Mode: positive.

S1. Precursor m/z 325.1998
167.1057 (8, C10H15O2+), 199.1317 (7, C11H19O3+), 209.1159 (4, C12H17O3+), 237.1107 (12, C13H17O4+ loss of C5H12O), 265.1783 (70, C16H25O3+ loss of C2H4O2), 293.1730 (100, C17H25O4+ loss of CH4O), 325.1991 (10, C18H29O5+ precursor)
What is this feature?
The ion is C18H29O5+. (p = 1.00). Observed at 504 s.

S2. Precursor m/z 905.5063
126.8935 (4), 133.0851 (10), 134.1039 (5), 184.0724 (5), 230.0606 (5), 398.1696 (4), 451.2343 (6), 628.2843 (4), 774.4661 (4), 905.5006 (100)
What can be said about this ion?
Unknown. Observed at 506 s.

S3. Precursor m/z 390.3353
135.1158 (19, C10H15+), 149.1313 (24, C11H17+), 163.1470 (20, C12H19+), 177.1625 (12, C13H21+), 209.1523 (19, C13H21O2+), 263.1992 (14, C17H27O2+), 323.2710 (19, C24H35+ loss of CH9NO2), 341.2812 (14, C24H37O+ loss of CH7NO), 373.3075 (100, C25H41O2+ loss of NH3), 390.3357 (30, C25H44NO2+ precursor)
Annotation?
The ion is C25H44NO2+. Class: Steroids and steroid derivatives. (p = 1.00). Observed at 511 s.

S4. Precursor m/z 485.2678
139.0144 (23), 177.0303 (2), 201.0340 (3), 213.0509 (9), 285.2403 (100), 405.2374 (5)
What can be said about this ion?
No annotation. Observed at 518 s.

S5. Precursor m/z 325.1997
57.0693 (21, C4H9+), 135.0432 (26, C8H7O2+), 153.0537 (65, C8H9O3+), 167.0692 (100, C9H11O3+), 183.0642 (27, C9H11O4+), 193.0848 (28, C11H13O3+), 223.1314 (28, C13H19O3+), 237.1107 (39, C13H17O4+ loss of C5H12O), 239.1262 (28, C13H19O4+ loss of C5H10O), 269.1367 (54, C14H21O5+ loss of C4H8)
What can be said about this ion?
The ion is C18H29O5+. (p = 0.99). Observed at 525 s.

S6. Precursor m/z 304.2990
91.0535 (7, C7H7+), 212.2361 (13, C14H30N+ loss of C7H8), 213.2395 (2), 304.2981 (100, C21H38N+ precursor)
Which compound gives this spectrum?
Benzododecinium, CCCCCCCCCCCC[N+](C)(C)Cc1ccccc1 or a close isomer (C21H38N, [M]+). Class: Benzene and substituted derivatives. (p = 0.96). Observed at 526 s.
Structure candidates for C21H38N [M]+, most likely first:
- Benzododecinium, CCCCCCCCCCCC[N+](C)(C)Cc1ccccc1 (96%)
- none of these (4%)

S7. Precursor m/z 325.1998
57.0693 (22, C4H9+), 135.0431 (24, C8H7O2+), 153.0536 (65, C8H9O3+), 167.0692 (100, C9H11O3+), 183.0641 (25, C9H11O4+), 193.0848 (26, C11H13O3+), 223.1314 (26, C13H19O3+), 237.1106 (42, C13H17O4+ loss of C5H12O), 239.1262 (24, C13H19O4+ loss of C5H10O), 269.1366 (50, C14H21O5+ loss of C4H8)
Best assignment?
The ion is C18H29O5+. (p = 0.99). Observed at 526 s.

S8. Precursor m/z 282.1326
190.0851 (2), 208.0952 (5, C11H14NO3+ loss of C3H6O2), 222.1111 (14, C12H16NO3+ loss of C2H4O2), 250.1059 (100, C13H16NO4+ loss of CH4O), 262.0399 (2), 266.0346 (2), 282.1338 (5, C14H20NO5+ precursor)
Which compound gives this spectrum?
The ion is C14H20NO5+. (p = 1.00). Observed at 532 s.

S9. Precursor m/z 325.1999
181.0485 (2), 209.1160 (48, C12H17O3+), 210.1192 (3), 237.1107 (100, C13H17O4+ loss of C5H12O), 238.1140 (8), 251.1262 (3), 269.1367 (16, C14H21O5+ loss of C4H8), 293.1731 (4)
Annotation?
Ion formula probably C18H29O5+. (p = 0.84). Observed at 545 s.

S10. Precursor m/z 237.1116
111.0433 (9, C6H7O2+), 111.0796 (3), 153.0538 (18, C8H9O3+ loss of C5H8O), 181.0486 (24, C9H9O4+ loss of C4H8), 181.1213 (4), 191.1057 (13, C12H15O2+ loss of CH2O2), 195.1006 (3), 209.1161 (100, C12H17O3+ loss of CO), 219.1005 (7, C13H15O3+ loss of H2O), 237.1098 (50, C13H17O4+ precursor)
Identity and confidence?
The ion is C13H17O4+. (p = 0.99). Observed at 546 s.

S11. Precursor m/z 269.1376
115.0381 (10, C5H7O3+), 153.0536 (9, C8H9O3+), 157.0488 (5, C7H9O4+), 181.0485 (12, C9H9O4+ loss of C5H12O), 181.0849 (15, C10H13O3+ loss of C4H8O2), 191.1055 (4), 209.1160 (100, C12H17O3+ loss of C2H4O2), 213.1108 (35, C11H17O4+ loss of C3H4O), 219.1001 (3), 237.1107 (49, C13H17O4+ loss of CH4O)
Which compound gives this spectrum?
The ion is C14H21O5+. (p = 1.00). Observed at 546 s.

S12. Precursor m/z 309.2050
57.0694 (10, C4H9+), 161.0954 (10, C11H13O+), 179.1059 (16, C11H15O2+), 193.1215 (12, C12H17O2+), 221.1163 (10, C13H17O3+ loss of C5H12O), 235.1320 (29, C14H19O3+ loss of C4H10O), 235.1668 (9, C15H23O2+ loss of C3H6O2), 253.1423 (100, C14H21O4+ loss of C4H8), 291.1942 (34, C18H27O3+ loss of H2O), 309.2048 (57, C18H29O4+ precursor)
Best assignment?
The ion is C18H29O4+. (p = 0.98). Observed at 548 s.

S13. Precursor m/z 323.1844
115.0383 (9, C5H7O3+), 207.1006 (8, C12H15O3+), 209.1525 (3), 231.1369 (4), 239.1267 (7, C13H19O4+ loss of C5H8O), 263.1629 (33, C16H23O3+ loss of C2H4O2), 264.1664 (4), 291.1577 (100, C17H23O4+ loss of CH4O), 292.1611 (14), 323.1837 (32, C18H27O5+ precursor)
Best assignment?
C18H27O5+; most likely C18H26O5 as [M+H]+. No structure assigned. (p = 0.92). Observed at 549 s.

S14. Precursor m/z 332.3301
58.0647 (1), 91.0536 (7, C7H7+), 92.0569 (1), 119.0849 (1, C9H11+), 240.2674 (14, C16H34N+ loss of C7H8), 241.2708 (2), 332.3294 (100, C23H42N+ precursor)
Which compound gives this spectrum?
The ion is C23H42N+. Class: Benzene and substituted derivatives. (p = 1.00). Observed at 553 s.

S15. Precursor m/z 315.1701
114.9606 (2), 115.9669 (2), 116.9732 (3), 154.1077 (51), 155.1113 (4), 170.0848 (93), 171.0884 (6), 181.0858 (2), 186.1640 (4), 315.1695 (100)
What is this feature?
Unassigned. Observed at 556 s.

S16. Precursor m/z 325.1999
181.0485 (4), 209.1159 (48, C12H17O3+), 237.1107 (100, C13H17O4+ loss of C5H12O), 251.1249 (4), 269.1366 (17, C14H21O5+ loss of C4H8), 275.1988 (2), 293.1729 (5, C17H25O4+ loss of CH4O), 293.2088 (3)
Annotation?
Ion formula probably C18H29O5+. (p = 0.84). Observed at 557 s.

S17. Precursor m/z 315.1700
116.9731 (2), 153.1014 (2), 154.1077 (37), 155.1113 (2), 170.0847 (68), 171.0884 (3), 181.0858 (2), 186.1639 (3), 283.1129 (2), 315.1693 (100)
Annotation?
Not annotated. Observed at 558 s.

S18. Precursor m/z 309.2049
85.0277 (8, C4H5O2+), 115.0381 (26, C5H7O3+), 165.0536 (10, C9H9O3+), 193.1212 (12, C12H17O2+), 197.0797 (5, C10H13O4+), 221.1159 (100, C13H17O3+ loss of C5H12O), 222.1192 (8), 253.1420 (81, C14H21O4+ loss of C4H8), 254.1453 (8), 309.2044 (17, C18H29O4+ precursor)
Best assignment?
The ion is C18H29O4+. (p = 0.99). Observed at 560 s.

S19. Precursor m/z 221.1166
57.0694 (1), 137.0589 (2), 161.0950 (2), 165.0536 (55, C9H9O3+ loss of C4H8), 166.0569 (1), 179.1056 (40, C11H15O2+ loss of C2H2O), 193.1211 (3, C12H17O2+ loss of CO), 203.1055 (5, C13H15O2+ loss of H2O), 221.1158 (100, C13H17O3+ precursor)
Identity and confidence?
The ion is C13H17O3+. (p = 1.00). Observed at 565 s.

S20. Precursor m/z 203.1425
133.0999 (1), 147.1162 (1), 157.1003 (1), 161.0951 (32, C11H13O+ loss of C3H6), 161.1301 (1), 170.1078 (1), 175.0739 (1), 175.1107 (8, C12H15O+ loss of C2H4), 185.1313 (8, C14H17+ loss of H2O), 203.1416 (100, C14H19O+ precursor)
What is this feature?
The ion is C14H19O+. (p = 1.00). Observed at 569 s.

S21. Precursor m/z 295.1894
133.1002 (5, C10H13+), 165.0899 (60, C10H13O2+), 207.1002 (38, C12H15O3+ loss of C5H12O), 221.1521 (65, C14H21O2+ loss of C3H6O2), 225.1103 (8, C12H17O4+ loss of C5H10), 235.1671 (4, C15H23O2+ loss of C2H4O2), 239.1261 (100, C13H19O4+ loss of C4H8), 263.1623 (17, C16H23O3+ loss of CH4O), 277.2144 (8), 295.1888 (43, C17H27O4+ precursor)
Which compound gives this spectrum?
The ion is C17H27O4+. (p = 0.99). Observed at 570 s.

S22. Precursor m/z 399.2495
55.0538 (5), 57.0694 (13, C4H9+), 83.0849 (18, C6H11+), 98.9835 (10, H4O4P+), 101.0953 (32, C6H13O+), 124.9991 (7, C2H6O4P+), 143.0096 (22, C2H8O5P+), 199.0720 (100, C6H16O5P+), 200.0754 (5), 299.1602 (16, C12H28O6P+)
Best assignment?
[M+H]+, C18H39O7P, CCCCOCCOP(=O)(OCCOCCCC)OCCOCCCC, Tri(butoxyethyl)phosphate [level 2]. Belongs to Organic acids and derivatives > Organic phosphoric acids and derivatives. Observed at 575 s.

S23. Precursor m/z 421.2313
146.9808 (31, C2H5NaO4P+), 203.0431 (9, C6H13NaO4P+), 221.0535 (15, C6H15NaO5P+), 321.1417 (70, C12H27NaO6P+), 341.2642 (2), 421.2293 (100, C18H39NaO7P+ precursor)
Identity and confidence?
C18H39NaO7P+; most likely C18H39O7P as [M+Na]+. No structure assigned. Class: Organic phosphoric acids and derivatives. (p = 1.00). Observed at 575 s.
Structure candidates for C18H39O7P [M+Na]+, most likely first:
- Tri(butoxyethyl)phosphate, CCCCOCCOP(=O)(OCCOCCCC)OCCOCCCC (17%)
- none of these (83%)

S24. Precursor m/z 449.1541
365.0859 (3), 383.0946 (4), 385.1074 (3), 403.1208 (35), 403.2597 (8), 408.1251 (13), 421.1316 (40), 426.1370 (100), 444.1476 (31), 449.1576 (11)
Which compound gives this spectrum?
No annotation. Observed at 575 s.

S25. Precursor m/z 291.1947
135.1160 (12, C10H15+), 179.0692 (29, C10H11O3+), 199.1107 (28), 203.1055 (45, C13H15O2+ loss of C5H12O), 207.1003 (14, C12H15O3+ loss of C6H12), 219.1362 (14, C14H19O2+ loss of C4H8O), 235.1310 (44, C14H19O3+ loss of C4H8), 249.1830 (33, C16H25O2+ loss of C2H2O), 259.1673 (23, C17H23O2+ loss of CH4O), 291.1949 (100, C18H27O3+ precursor)
Identity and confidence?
The ion is C18H27O3+. (p = 0.99). Observed at 599 s.

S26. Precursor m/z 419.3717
57.0693 (47, C4H9+), 59.0485 (18, C3H7O+), 69.0692 (14, C5H9+), 71.0848 (99, C5H11+), 85.1004 (100, C6H13+), 97.1003 (17, C7H13+), 99.1160 (11, C7H15+), 103.0745 (30, C5H11O2+), 111.1159 (30, C8H15+), 125.1315 (15, C9H17+)
What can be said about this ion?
C24H51O5+; most likely C24H50O5 as [M+H]+. No structure assigned. (p = 0.93). Observed at 652 s.
Structure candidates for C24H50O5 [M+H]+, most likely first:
- CCCCCCCCCCCCOCC(C)OCC(C)OCC(C)OCC(C)O (9%)
- CCCCCCCCCCCCCOCC(C)OCC(C)OCC(C)OCCO (in silico) (3%)
- none of these (88%)

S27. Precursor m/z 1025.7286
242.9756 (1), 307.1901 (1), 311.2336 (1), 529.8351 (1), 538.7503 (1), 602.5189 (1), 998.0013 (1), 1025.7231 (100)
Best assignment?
Unknown. Observed at 679 s.

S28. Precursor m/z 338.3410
83.0848 (31, C6H11+), 95.0847 (23, C7H11+), 97.1004 (39, C7H13+), 111.1160 (28, C8H15+), 114.0905 (24, C6H12NO+), 135.1160 (25, C10H15+), 149.1316 (22, C11H17+), 303.3029 (49, C22H39+ loss of H2O + NH3), 321.3132 (44, C22H41O+ loss of NH3), 338.3397 (100, C22H44NO+ precursor)
Annotation?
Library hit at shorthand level: FA 22:1 amide | C22H43NO | [M+H]+. (fatty acid amide). Observed at 691 s.

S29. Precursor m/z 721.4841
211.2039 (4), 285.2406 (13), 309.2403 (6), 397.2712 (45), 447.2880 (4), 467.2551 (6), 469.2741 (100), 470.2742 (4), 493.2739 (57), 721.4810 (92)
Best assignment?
Unknown. Observed at 704 s.

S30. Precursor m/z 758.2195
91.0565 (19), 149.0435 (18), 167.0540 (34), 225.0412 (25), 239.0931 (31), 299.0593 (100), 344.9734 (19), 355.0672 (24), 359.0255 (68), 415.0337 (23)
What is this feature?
No annotation. Observed at 712 s.

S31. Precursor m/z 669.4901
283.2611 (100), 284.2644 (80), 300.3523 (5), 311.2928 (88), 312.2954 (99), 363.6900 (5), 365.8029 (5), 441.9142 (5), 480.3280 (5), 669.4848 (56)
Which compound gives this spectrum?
Unassigned. Observed at 725 s.

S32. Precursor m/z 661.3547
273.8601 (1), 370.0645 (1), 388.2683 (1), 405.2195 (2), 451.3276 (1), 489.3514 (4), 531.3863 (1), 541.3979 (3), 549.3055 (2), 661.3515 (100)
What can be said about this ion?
Unknown. Observed at 726 s.

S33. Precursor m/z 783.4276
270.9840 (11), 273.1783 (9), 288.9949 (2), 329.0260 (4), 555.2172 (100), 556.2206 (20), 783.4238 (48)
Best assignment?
No annotation. Observed at 762 s.

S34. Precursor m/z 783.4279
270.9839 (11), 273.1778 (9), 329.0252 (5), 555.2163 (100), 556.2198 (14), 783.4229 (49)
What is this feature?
Not annotated. Observed at 765 s.

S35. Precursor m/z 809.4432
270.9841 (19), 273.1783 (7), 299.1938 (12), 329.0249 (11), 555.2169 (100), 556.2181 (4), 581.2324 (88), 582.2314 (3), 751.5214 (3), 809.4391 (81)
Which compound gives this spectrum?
Not annotated. Observed at 784 s.

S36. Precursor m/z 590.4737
216.9208 (1), 348.2485 (27, C19H35NNaO3+), 349.2509 (3), 362.2617 (1), 590.4722 (100, C34H65NNaO5+ precursor)
Best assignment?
C34H65NNaO5+; most likely C34H65NO5 as [M+Na]+. No structure assigned. (p = 0.99). Observed at 835 s.
Structure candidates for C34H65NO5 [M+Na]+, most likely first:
- CC(C)CCCCCCCCCCCC(=O)OC(CCCCCCCCCCCC(C)C)CC(=O)NCC(=O)O (30%)
- NAGly 15:0/17:0, CCCCCCCCCCCCCCC(=O)OC(CCCCCCCC)CCCCCCCC(=O)NCC(=O)O (19%)
- CCCCCCCCCCCCCCC(CC(=O)NCC(=O)O)OC(=O)CCCCCCCCCCCC(C)C (6%)
- none of these (45%)

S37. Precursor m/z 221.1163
137.0584 (3, C8H9O2+ loss of C5H8O), 161.0949 (5, C11H13O+ loss of C2H4O2), 165.0534 (36, C9H9O3+ loss of C4H8), 175.0738 (3, C11H11O2+ loss of C2H6O), 175.1106 (5, C12H15O+ loss of CH2O2), 179.1052 (27, C11H15O2+ loss of C2H2O), 193.1204 (6, C12H17O2+ loss of CO), 203.0680 (3), 203.1050 (10, C13H15O2+ loss of H2O), 221.1150 (100, C13H17O3+ precursor)
What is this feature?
The ion is C13H17O3+. (p = 1.00). Observed at 860 s.

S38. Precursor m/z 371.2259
80.9546 (4), 82.8745 (4), 87.0431 (4), 89.0588 (100, C4H9O2+), 130.0850 (4), 133.0849 (96, C6H13O3+), 177.1109 (14, C8H17O4+), 301.1640 (4), 363.1716 (4), 371.2209 (6, C16H35O9+ precursor)
Identity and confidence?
Octaethylene glycol, OCCOCCOCCOCCOCCOCCOCCOCCO or a close isomer (C16H34O9, [M+H]+). Class: Organooxygen compounds. (p = 0.92). Observed at 866 s.
Structure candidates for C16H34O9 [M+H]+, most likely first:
- Octaethylene glycol, OCCOCCOCCOCCOCCOCCOCCOCCO (46%)
- none of these (54%)

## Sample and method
Source given for the study: environmental samples
MS platform: LTQ Orbitrap Elite
Sample: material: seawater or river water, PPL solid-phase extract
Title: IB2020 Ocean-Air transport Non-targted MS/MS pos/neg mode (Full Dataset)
